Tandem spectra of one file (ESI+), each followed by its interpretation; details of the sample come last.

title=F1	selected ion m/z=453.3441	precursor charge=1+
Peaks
96.0814 [12](C6H10N+) 113.1079 [7](C6H13N2+) 114.0918 [33](C6H12NO+) 209.1652 [34](C12H21N2O+) 226.1917 [10](C12H24N3O+) 227.1756 [5](C12H23N2O2+)
228.1597 [10](C12H22NO3+) 322.2492 [35](C18H32N3O2+ (C6H13NO2 lost)) 435.3336 [68](C24H43N4O3+ (H2O lost)) 453.3441 [100](C24H45N4O4+ precursor)
Assignment: Composition C24H45N4O4+; not identified further. Class: Lactams. RT = 3.3 min

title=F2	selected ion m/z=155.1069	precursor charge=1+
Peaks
81.0706 [50](C6H9+ (C3H6O2 lost)) 83.0863 [19](C6H11+ (C3H4O2 lost)) 85.0654 [8](C5H9O+ (C4H6O lost)) 91.0549 [17](C7H7+ (C2H8O2 lost)) 93.0705 [9](C7H9+ (C2H6O2 lost)) 95.0862 [11](C7H11+ (C2H4O2 lost))
107.0860 [7](C8H11+ (CH4O2 lost)) 109.1017 [100](C8H13+ (CH2O2 lost)) 111.0808 [9](C7H11O+ (C2H4O lost)) 113.9641 [9]
Assignment: Composition C9H15O2+; not identified further. RT = 3.3 min

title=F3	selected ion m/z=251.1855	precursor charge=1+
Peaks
99.0809 [5](C6H11O+ (C6H16O4 lost)) 117.0915 [100](C6H13O2+ (C6H14O3 lost)) 175.1330 [16](C9H19O3+ (C3H8O2 lost)) 251.1855 [15](C12H27O5+ precursor)
Assignment: Likely formula C12H26O5 ([M+H]+, ion C12H27O5+). Class: Organooxygen compounds. RT = 3.3 min.
Ranked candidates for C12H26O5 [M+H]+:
29% CC(O)COCC(C)OC(C)COCC(C)O
18% Tetrapropylene glycol, CC(O)COC(C)COC(C)COC(C)CO
17% CC(O)COC(C)COCC(C)OCC(C)O
9% 1-[2-[2-(2-hydroxypropoxy)propoxy]propoxy]propan-2-ol, CC(O)COCC(C)OCC(C)OCC(C)O
9% 3-[3-[3-(3-hydroxypropoxy)propoxy]propoxy]propan-1-ol, OCCCOCCCOCCCOCCCO
18% not listed

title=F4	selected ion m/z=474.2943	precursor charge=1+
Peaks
87.0449 [19](C4H7O2+) 89.0604 [61](C4H9O2+) 103.0396 [22](C4H7O3+) 127.0757 [100](C7H11O2+) 133.0862 [56](C6H13O3+) 157.0862 [38](C8H13O3+)
177.1129 [12](C8H17O4+) 201.1126 [16](C10H17O4+) 263.1498 [11] 439.2558 [29](C20H39O10+ (H2O + NH3 lost))
Assignment: Likely formula C20H40O11 ([M+NH4]+, ion C20H44NO11+). RT = 3.3 min

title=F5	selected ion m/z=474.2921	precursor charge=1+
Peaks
87.0448 [100](C4H7O2+) 89.0604 [89](C4H9O2+) 99.0448 [16](C5H7O2+) 103.0396 [25](C4H7O3+) 127.0757 [76](C7H11O2+) 133.0863 [69](C6H13O3+)
157.0859 [36](C8H13O3+) 177.1119 [18] 201.1125 [26](C10H17O4+) 439.2540 [38](C20H39O10+ (H2O + NH3 lost))
Assignment: Likely formula C20H40O11 ([M+NH4]+, ion C20H44NO11+). RT = 3.4 min

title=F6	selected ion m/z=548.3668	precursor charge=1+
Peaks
81.0702 [9](C6H9+) 87.0446 [30](C4H7O2+) 89.0604 [100](C4H9O2+) 99.0448 [13](C5H7O2+) 99.0812 [19](C6H11O+) 103.0395 [19](C4H7O3+)
133.0862 [88](C6H13O3+) 143.1071 [15](C8H15O2+) 177.1127 [19](C8H17O4+) 531.3367 [16]
Assignment: Likely formula C24H50O12 ([M+NH4]+, ion C24H54NO12+). Class: Organooxygen compounds. RT = 3.6 min

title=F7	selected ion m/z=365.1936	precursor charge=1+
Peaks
89.0798 [1] 109.0724 [1] 117.8870 [1] 249.1116 [1](C12H18NaO4+ (C6H12O2 lost)) 289.1418 [2](C15H22NaO4+ (C3H8O2 lost)) 307.1524 [15](C15H24NaO5+ (C3H6O lost))
307.9516 [1] 329.1710 [2] 347.1841 [11](C18H28NaO5+ (H2O lost)) 365.1940 [100](C18H30NaO6+ precursor)
Assignment: Likely formula C18H30O6 ([M+Na]+, ion C18H30NaO6+). RT = 3.6 min.
Ranked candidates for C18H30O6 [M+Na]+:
6% 2,3-Dinor-TXB2 (LMFA03030003), CCCCCC(O)C=CC1OC(O)CC(O)C1CC=CCC(=O)O
5% 2,3-Dinor-6-keto-prostaglandin F1 a, CCCCCC(O)C=CC1C(O)CC(O)C1CC(=O)CCC(=O)O
89% not listed

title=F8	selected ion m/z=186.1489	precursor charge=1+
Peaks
81.0706 [100](C6H9+ (C4H11NO2 lost)) 84.9603 [5] 85.0655 [29](C5H9O+ (C5H11NO lost)) 91.0548 [10](C7H7+ (C3H13NO2 lost)) 107.0860 [6](C8H11+ (C2H9NO2 lost)) 109.1015 [11](C8H13+ (C2H7NO2 lost))
123.1172 [33](C9H15+ (CH5NO2 lost)) 133.1015 [25](C10H13+ (2 H2O + NH3 lost)) 151.1120 [18](C10H15O+ (H2O + NH3 lost)) 169.1224 [12](C10H17O2+ (NH3 lost))
Assignment: Composition C10H20NO2+; not identified further. RT = 3.6 min

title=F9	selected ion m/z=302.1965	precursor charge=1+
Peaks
165.0914 [37](C10H13O2+ (C5H15NO3 lost)) 181.1224 [36](C11H17O2+ (C4H11NO3 lost)) 193.0864 [28] 209.1173 [60](C12H17O3+ (C3H11NO2 lost)) 211.0966 [26] 221.1542 [26](C14H21O2+ (CH7NO3 lost))
227.1278 [36](C12H19O4+ (C3H9NO lost)) 231.1385 [33](C15H19O2+ (H9NO3 lost)) 249.1487 [70](C15H21O3+ (2 H2O + NH3 lost)) 267.1594 [100](C15H23O4+ (H2O + NH3 lost))
Assignment: Likely formula C15H24O5 ([M+NH4]+, ion C15H28NO5+). RT = 3.7 min

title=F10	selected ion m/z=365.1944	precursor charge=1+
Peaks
194.1155 [29] 307.1518 [11](C15H24NaO5+ (C3H6O lost)) 347.1831 [13](C18H28NaO5+ (H2O lost)) 365.1939 [100](C18H30NaO6+ precursor)
Assignment: Likely formula C18H30O6 ([M+Na]+, ion C18H30NaO6+). RT = 3.8 min

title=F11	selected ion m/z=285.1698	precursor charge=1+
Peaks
107.0862 [20](C8H11+ (C7H14O5 lost)) 121.1014 [17](C9H13+ (C6H12O5 lost)) 139.0758 [22](C8H11O2+ (C7H14O3 lost)) 165.0913 [46](C10H13O2+ (C5H12O3 lost)) 175.1483 [38](C13H19+ (C2H6O5 lost)) 203.1433 [100](C14H19O+ (CH6O4 lost))
221.1539 [79](C14H21O2+ (CH2O2 + H2O lost)) 231.1374 [17] 249.1487 [80](C15H21O3+ (2 H2O lost)) 267.1593 [72](C15H23O4+ (H2O lost))
Assignment: Composition C15H25O5+; not identified further. RT = 4.0 min

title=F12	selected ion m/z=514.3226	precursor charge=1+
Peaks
81.0706 [5](C6H9+) 87.0448 [7](C4H7O2+) 89.0604 [31](C4H9O2+) 99.0447 [100](C5H7O2+) 99.0811 [7](C6H11O+) 117.0551 [32](C5H9O3+)
133.0862 [22](C6H13O3+) 143.1072 [6](C8H15O2+) 161.0816 [5](C7H13O4+) 497.2955 [7]
Assignment: Likely formula C23H44O11 ([M+NH4]+, ion C23H48NO11+). RT = 4.1 min

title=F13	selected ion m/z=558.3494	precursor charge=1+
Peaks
87.0446 [4](C4H7O2+) 89.0603 [21](C4H9O2+) 99.0446 [100](C5H7O2+) 99.0810 [5](C6H11O+) 117.0551 [12](C5H9O3+) 133.0862 [15](C6H13O3+)
143.1068 [5](C8H15O2+)
Assignment: Likely formula C25H48O12 ([M+NH4]+, ion C25H52NO12+). RT = 4.1 min

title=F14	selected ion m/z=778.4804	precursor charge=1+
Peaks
81.0706 [8](C6H9+) 87.0448 [15](C4H7O2+) 89.0604 [76](C4H9O2+) 99.0446 [100](C5H7O2+) 99.0811 [11](C6H11O+) 117.0551 [6](C5H9O3+)
133.0862 [56](C6H13O3+) 143.0705 [5](C7H11O3+) 177.1128 [10](C8H17O4+) 308.8087 [7]
Assignment: Likely formula C35H68O17 ([M+NH4]+, ion C35H72NO17+). RT = 4.1 min.
Ranked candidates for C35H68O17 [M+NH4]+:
16% C#CCOCCOCCOCCOCCOCCOCCOCCOCCOCCOCCOCCOCCOCCOCCOCCOCCO
84% not listed

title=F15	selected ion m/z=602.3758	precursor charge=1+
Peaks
87.0447 [6](C4H7O2+) 89.0604 [26](C4H9O2+) 99.0447 [100](C5H7O2+) 99.0811 [7](C6H11O+) 117.0550 [27](C5H9O3+) 133.0863 [19](C6H13O3+)
585.3476 [4]
Assignment: Likely formula C27H52O13 ([M+NH4]+, ion C27H56NO13+). RT = 4.1 min

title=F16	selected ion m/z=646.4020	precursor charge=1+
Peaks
87.0448 [6](C4H7O2+) 89.0604 [25](C4H9O2+) 99.0446 [100](C5H7O2+) 99.0810 [5](C6H11O+) 117.0551 [15](C5H9O3+) 133.0862 [21](C6H13O3+)
Assignment: Likely formula C29H56O14 ([M+NH4]+, ion C29H60NO14+). Class: Carboxylic acids and derivatives. RT = 4.1 min.
Ranked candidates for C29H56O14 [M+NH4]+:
21% C#CCOCCOCCOCCOCCOCCOCCOCCOCCOCCOCCOCCOCCOCCO
79% not listed

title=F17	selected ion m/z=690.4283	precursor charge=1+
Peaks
87.0447 [6](C4H7O2+) 89.0604 [30](C4H9O2+) 99.0447 [100](C5H7O2+) 99.0812 [5](C6H11O+) 117.0551 [17](C5H9O3+) 133.0862 [22](C6H13O3+)
161.0809 [4](C7H13O4+) 177.1121 [5](C8H17O4+)
Assignment: Likely formula C31H60O15 ([M+NH4]+, ion C31H64NO15+). Class: Organooxygen compounds. RT = 4.2 min.
Ranked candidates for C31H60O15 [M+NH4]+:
19% C#CCOCCOCCOCCOCCOCCOCCOCCOCCOCCOCCOCCOCCOCCOCCO
6% C=CC(=O)OCCOCCOCCOCCOCCOCCOCCOCCOCCOCCOCCOCCOCCOCC
75% not listed

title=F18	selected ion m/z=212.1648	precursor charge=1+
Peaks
79.0549 [26](C6H7+ (C6H15NO2 lost)) 81.0706 [90](C6H9+ (C6H13NO2 lost)) 93.0705 [76](C7H9+ (C5H13NO2 lost)) 95.0862 [26](C7H11+ (C5H11NO2 lost)) 107.0860 [37](C8H11+ (C4H11NO2 lost)) 121.1015 [28](C9H13+ (C3H9NO2 lost))
135.1170 [27](C10H15+ (C2H7NO2 lost)) 149.1327 [100](C11H17+ (CH5NO2 lost)) 159.1170 [49](C12H15+ (2 H2O + NH3 lost)) 195.1382 [32](C12H19O2+ (NH3 lost))
Assignment: Composition C12H22NO2+; not identified further. RT = 4.2 min

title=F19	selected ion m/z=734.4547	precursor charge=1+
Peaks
87.0448 [6](C4H7O2+) 89.0604 [27](C4H9O2+) 99.0447 [100](C5H7O2+) 99.0812 [4](C6H11O+) 117.0551 [16](C5H9O3+) 133.0862 [20](C6H13O3+)
161.0811 [4](C7H13O4+)
Assignment: Likely formula C33H64O16 ([M+NH4]+, ion C33H68NO16+). RT = 4.2 min

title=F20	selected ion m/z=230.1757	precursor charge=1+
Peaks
83.0862 [17](C6H11+ (C6H13NO3 lost)) 95.0861 [17](C7H11+ (C5H13NO3 lost)) 97.0654 [15](C6H9O+ (C6H15NO2 lost)) 107.0860 [16](C8H11+ (C4H13NO3 lost)) 121.1016 [18](C9H13+ (C3H11NO3 lost)) 135.1171 [50](C10H15+ (C2H9NO3 lost))
152.1436 [19](C10H18N+ (C2H6O3 lost)) 153.1276 [26](C10H17O+ (C2H7NO2 lost)) 177.1641 [27] 198.1492 [100](C11H20NO2+ (CH4O lost))
Assignment: Likely formula C12H23NO3 ([M+H]+, ion C12H24NO3+). Class: Fatty Acyls. RT = 4.4 min

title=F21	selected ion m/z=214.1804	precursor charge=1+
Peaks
81.0706 [61](C6H9+ (C6H15NO2 lost)) 95.0862 [57](C7H11+ (C5H13NO2 lost)) 105.0702 [17](C8H9+ (C4H15NO2 lost)) 119.0860 [23](C9H11+ (C3H13NO2 lost)) 121.1015 [20](C9H13+ (C3H11NO2 lost)) 147.1170 [40](C11H15+ (CH9NO2 lost))
161.1328 [18](C12H17+ (2 H2O + NH3 lost)) 165.1271 [18] 182.1541 [23](C11H20NO+ (CH4O lost)) 214.1804 [100](C12H24NO2+ precursor)
Assignment: Composition C12H24NO2+; not identified further. RT = 4.5 min

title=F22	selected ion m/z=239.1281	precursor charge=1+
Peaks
95.0498 [13](C6H7O+ (C7H12O3 lost)) 105.0341 [100](C7H5O+ (C6H14O3 lost)) 113.0602 [13](C6H9O2+ (C7H10O2 lost)) 121.1017 [5](C9H13+ (C4H6O4 lost)) 163.0756 [87](C10H11O2+ (C3H8O2 lost))
Assignment: Likely formula C13H18O4 ([M+H]+, ion C13H19O4+). Class: Benzene and substituted derivatives. RT = 4.5 min

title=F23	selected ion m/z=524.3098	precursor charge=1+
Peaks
89.0604 [13](C4H9O2+) 99.0447 [100](C5H7O2+) 99.0811 [6](C6H11O+) 133.0859 [12](C6H13O3+) 154.1231 [5](C9H16NO+)
Assignment: Likely formula C24H42O11 ([M+NH4]+, ion C24H46NO11+). Class: Organooxygen compounds. RT = 4.7 min

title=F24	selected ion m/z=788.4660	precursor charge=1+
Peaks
89.0604 [17](C4H9O2+) 99.0446 [100](C5H7O2+) 99.0810 [4](C6H11O+) 133.0863 [12](C6H13O3+) 143.0709 [4](C7H11O3+)
Assignment: Likely formula C36H66O17 ([M+NH4]+, ion C36H70NO17+). RT = 4.7 min

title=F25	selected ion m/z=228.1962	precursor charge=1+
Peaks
81.0706 [42](C6H9+ (C7H17NO2 lost)) 83.0862 [33](C6H11+ (C7H15NO2 lost)) 95.0862 [100](C7H11+ (C6H15NO2 lost)) 97.1018 [29](C7H13+ (C6H13NO2 lost)) 109.1017 [67](C8H13+ (C5H13NO2 lost)) 119.0859 [20](C9H11+ (C4H15NO2 lost))
133.1016 [26](C10H13+ (C3H13NO2 lost)) 147.1169 [15](C11H15+ (C2H11NO2 lost)) 175.1485 [72](C13H19+ (2 H2O + NH3 lost)) 193.1590 [30](C13H21O+ (H2O + NH3 lost))
Assignment: Composition C13H26NO2+; not identified further. Class: Fatty Acyls. RT = 4.7 min

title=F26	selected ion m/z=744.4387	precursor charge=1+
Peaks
89.0604 [15](C4H9O2+) 99.0446 [100](C5H7O2+) 133.0860 [12](C6H13O3+)
Assignment: Likely formula C34H62O16 ([M+NH4]+, ion C34H66NO16+). RT = 4.8 min

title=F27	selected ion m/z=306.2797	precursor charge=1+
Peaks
130.1593 [41](C8H20N+ (C12H16O lost)) 137.0963 [4](C9H13O+ (C11H23N lost)) 177.1276 [100](C12H17O+ (C8H19N lost)) 306.2794 [40](C20H36NO+ precursor)
Assignment: Likely formula C20H35NO ([M+H]+, ion C20H36NO+). Class: Benzene and substituted derivatives. RT = 4.8 min.
Ranked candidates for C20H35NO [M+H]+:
34% 2-tert-butyl-6-[(dibutylamino)methyl]-4-methylphenol, CCCCN(CCCC)Cc1cc(C)cc(C(C)(C)C)c1O
4% 2-tert-butyl-4-[(dibutylamino)methyl]-6-methylphenol, CCCCN(CCCC)Cc1cc(C)c(O)c(C(C)(C)C)c1
62% not listed

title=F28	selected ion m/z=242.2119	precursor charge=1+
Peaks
81.0706 [68](C6H9+ (C8H19NO2 lost)) 83.0862 [43](C6H11+ (C8H17NO2 lost)) 95.0861 [100](C7H11+ (C7H17NO2 lost)) 97.1018 [60](C7H13+ (C7H15NO2 lost)) 109.1016 [58](C8H13+ (C6H15NO2 lost)) 121.1016 [21](C9H13+ (C5H15NO2 lost))
123.1174 [27](C9H15+ (C5H13NO2 lost)) 133.1013 [38](C10H13+ (C4H15NO2 lost)) 189.1641 [66](C14H21+ (2 H2O + NH3 lost)) 207.1748 [35](C14H23O+ (H2O + NH3 lost))
Assignment: Composition C14H28NO2+; not identified further. RT = 4.9 min

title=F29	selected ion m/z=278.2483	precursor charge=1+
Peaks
81.0706 [100](C6H9+ (C12H23NO lost)) 93.0705 [34](C7H9+ (C11H23NO lost)) 95.0861 [94](C7H11+ (C11H21NO lost)) 107.0858 [25](C8H11+ (C10H21NO lost)) 109.1016 [48](C8H13+ (C10H19NO lost)) 121.1015 [35](C9H13+ (C9H19NO lost))
135.1171 [37](C10H15+ (C8H17NO lost)) 163.1481 [25](C12H19+ (C6H13NO lost)) 243.2106 [41] 261.2216 [67](C18H29O+ (NH3 lost))
Assignment: Composition C18H32NO+; not identified further. RT = 5.5 min

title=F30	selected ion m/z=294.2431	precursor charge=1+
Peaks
81.0706 [35](C6H9+) 93.0703 [35](C7H9+) 95.0862 [42](C7H11+ (C11H21NO2 lost)) 99.0811 [58](C6H11O+ (C12H21NO lost)) 135.1169 [33](C10H15+ (C8H17NO2 lost)) 151.1121 [40](C10H15O+ (C8H17NO lost))
161.1327 [42](C12H17+ (C6H15NO2 lost)) 179.1434 [100](C12H19O+ (C6H13NO lost)) 196.1699 [30](C12H22NO+ (C6H10O lost)) 277.2166 [52](C18H29O2+ (NH3 lost))
Assignment: Composition C18H32NO2+; not identified further. RT = 5.6 min

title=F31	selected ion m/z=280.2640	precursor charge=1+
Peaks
81.0706 [89](C6H9+ (C12H25NO lost)) 83.0862 [44](C6H11+ (C12H23NO lost)) 95.0862 [100](C7H11+ (C11H23NO lost)) 97.1018 [33](C7H13+ (C11H21NO lost)) 109.1017 [65](C8H13+ (C10H21NO lost)) 123.1172 [30](C9H15+ (C9H19NO lost))
133.1014 [31](C10H13+ (C8H21NO lost)) 245.2266 [62](C18H29+ (H2O + NH3 lost)) 263.2372 [58](C18H31O+ (NH3 lost)) 280.2635 [41](C18H34NO+ precursor)
Assignment: Composition C18H34NO+; not identified further. Class: Fatty Acyls. RT = 5.6 min

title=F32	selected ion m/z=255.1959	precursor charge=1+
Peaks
81.0706 [8](C6H9+ (C9H18O3 lost)) 95.0861 [10](C7H11+ (C8H16O3 lost)) 105.0343 [7](C7H5O+ (C8H22O2 lost)) 109.1015 [15](C8H13+ (C7H14O3 lost)) 121.1015 [7](C9H13+ (C6H14O3 lost)) 137.0963 [18](C9H13O+ (C6H14O2 lost))
149.1328 [5](C11H17+ (C4H10O3 lost)) 205.1963 [5] 237.1277 [6] 255.1973 [100](C15H27O3+ precursor)
Assignment: Composition C15H27O3+; not identified further. RT = 5.7 min

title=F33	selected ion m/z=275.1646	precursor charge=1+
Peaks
93.0705 [34](C7H9+ (C10H14O3 lost)) 95.0861 [16](C7H11+ (C10H12O3 lost)) 109.1016 [14](C8H13+ (C9H10O3 lost)) 121.0652 [100](C8H9O+ (C9H14O2 lost)) 133.0650 [47](C9H9O+ (C8H14O2 lost)) 135.0809 [14](C9H11O+ (C8H12O2 lost))
137.0963 [57](C9H13O+ (C8H10O2 lost)) 159.0804 [37](C11H11O+ (C6H12O2 lost)) 177.0913 [31](C11H13O2+ (C6H10O lost)) 257.1905 [25]
Assignment: Composition C17H23O3+; not identified further. RT = 5.7 min

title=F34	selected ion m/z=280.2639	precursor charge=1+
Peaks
81.0706 [83](C6H9+ (C12H25NO lost)) 83.0862 [47](C6H11+ (C12H23NO lost)) 95.0861 [100](C7H11+ (C11H23NO lost)) 97.1018 [35](C7H13+ (C11H21NO lost)) 109.1017 [62](C8H13+ (C10H21NO lost)) 123.1172 [30](C9H15+ (C9H19NO lost))
133.1015 [31](C10H13+ (C8H21NO lost)) 245.2267 [65](C18H29+ (H2O + NH3 lost)) 263.2372 [60](C18H31O+ (NH3 lost)) 280.2637 [38](C18H34NO+ precursor)
Assignment: Composition C18H34NO+; not identified further. Class: Fatty Acyls. RT = 5.8 min

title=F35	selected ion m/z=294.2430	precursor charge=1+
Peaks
79.0549 [22](C6H7+) 81.0706 [29](C6H9+) 93.0705 [34](C7H9+) 95.0497 [23](C6H7O+ (C12H25NO lost)) 105.0704 [20](C8H9+ (C10H23NO2 lost)) 107.0861 [47](C8H11+ (C10H21NO2 lost))
125.0963 [22](C8H13O+ (C10H19NO lost)) 151.1120 [35](C10H15O+ (C8H17NO lost)) 170.1178 [86](C9H16NO2+ (C9H16 lost)) 277.2166 [100](C18H29O2+ (NH3 lost))
Assignment: Composition C18H32NO2+; not identified further. RT = 5.8 min

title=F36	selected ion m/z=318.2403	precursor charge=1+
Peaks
91.0546 [2](C7H7+) 93.0705 [25](C7H9+) 95.0496 [1](C6H7O+) 105.0702 [1](C8H9+) 133.1015 [20](C10H13+ (C8H20NNaO2 lost)) 151.1120 [16](C10H15O+ (C8H18NNaO lost))
301.1796 [1] 302.0633 [1] 308.9265 [2] 318.2408 [100](C18H33NNaO2+ precursor)
Assignment: Composition C18H33NNaO2+; not identified further. This ion alone may not settle the call. RT = 5.9 min

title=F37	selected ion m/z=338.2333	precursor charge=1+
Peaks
91.0549 [6](C7H7+) 93.0705 [100](C7H9+) 105.0704 [5](C8H9+) 133.1015 [76](C10H13+) 151.1120 [56](C10H15O+ (C9H17NO3 lost))
Assignment: Composition C19H32NO4+; not identified further. RT = 5.9 min

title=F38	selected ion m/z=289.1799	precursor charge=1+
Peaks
81.0706 [7](C6H9+) 91.0548 [12](C7H7+ (C11H18O3 lost)) 93.0705 [100](C7H9+ (C11H16O3 lost)) 95.0497 [8](C6H7O+ (C12H18O2 lost)) 111.0809 [6](C7H11O+ (C11H14O2 lost)) 121.0652 [85](C8H9O+ (C10H16O2 lost))
123.1173 [10](C9H15+ (C9H10O3 lost)) 133.1014 [57](C10H13+ (C8H12O3 lost)) 151.1119 [31](C10H15O+ (C8H10O2 lost)) 231.1386 [10](C15H19O2+ (C3H6O lost))
Assignment: Composition C18H25O3+; not identified further. RT = 5.9 min

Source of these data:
Mass spectrometer: Q Exactive
This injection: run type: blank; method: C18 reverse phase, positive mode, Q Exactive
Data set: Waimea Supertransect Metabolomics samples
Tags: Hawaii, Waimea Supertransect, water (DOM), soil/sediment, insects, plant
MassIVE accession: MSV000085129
